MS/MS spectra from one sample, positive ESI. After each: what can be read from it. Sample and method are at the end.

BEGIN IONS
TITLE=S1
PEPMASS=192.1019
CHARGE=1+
133.0648 3
160.0757 100 C10H10NO+ (CH4O lost)
164.1067 7 C10H14NO+ (CO lost)
192.1019 75 C11H14NO2+ (precursor)
END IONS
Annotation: Composition C11H14NO2+; not identified further. Observed at 2.9 min.

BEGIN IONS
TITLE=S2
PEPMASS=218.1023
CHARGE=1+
84.0443 14 C4H6NO+ (C5H10O4 lost)
98.0600 15 C5H8NO+ (C4H8O4 lost)
116.0706 22 C5H10NO2+ (C4H6O3 lost)
144.0655 100 C6H10NO3+ (C3H6O2 lost)
158.0811 21 C7H12NO3+ (C2H4O2 lost)
176.0917 13 C7H14NO4+ (C2H2O lost)
183.1015 9
186.0760 14 C8H12NO4+ (CH4O lost)
202.0777 40
203.0852 9
END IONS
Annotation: Likely formula C9H15NO5 ([M+H]+, ion C9H16NO5+). Class: Carboxylic acids and derivatives. Observed at 2.9 min.
Candidates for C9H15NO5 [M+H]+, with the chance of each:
- dimethyl (2S)-2-acetamidopentanedioate, COC(=O)CCC(NC(C)=O)C(=O)OC 0.17
- 2-(propanoylamino)hexanedioic acid, CCC(=O)NC(CCCC(=O)O)C(=O)O (in silico) 0.05
- not listed 0.78

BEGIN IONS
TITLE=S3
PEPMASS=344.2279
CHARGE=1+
89.0597 97 C4H9O2+ from *CCOCCO
107.0703 4
133.0860 81 C6H13O3+ from *CCOCCOCCO
177.1123 25 C8H17O4+ from *CCOCCOCCOCCO
202.0777 92
203.0847 15
221.1389 6
239.1484 6 C10H23O6+ from *OCCOCCOCCOCCOCCO
327.2015 100 C14H31O8+ (NH3 lost)
END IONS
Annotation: Best structure, with high confidence: heptaethylene glycol, OCCOCCOCCOCCOCCOCCOCCO (C14H30O8, [M+NH4]+). Class: Organooxygen compounds. Observed at 2.9 min.
Candidates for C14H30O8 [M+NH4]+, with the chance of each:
- heptaethylene glycol, OCCOCCOCCOCCOCCOCCOCCO 0.92
- not listed 0.08

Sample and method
Listed for the study as a whole: Synechococcus, environmental samples
MS platform: Orbitrap Exploris 480
Preparation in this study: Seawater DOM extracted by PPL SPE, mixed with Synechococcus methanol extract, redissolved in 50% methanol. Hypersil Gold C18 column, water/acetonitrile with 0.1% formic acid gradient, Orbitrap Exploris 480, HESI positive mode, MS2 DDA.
Material: algal extract only
Method: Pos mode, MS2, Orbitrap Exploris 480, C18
Project: DOM Interlab Ring Trial LCMS - Lab 26
Tags: LCMS, DOM, Algal, Interlab
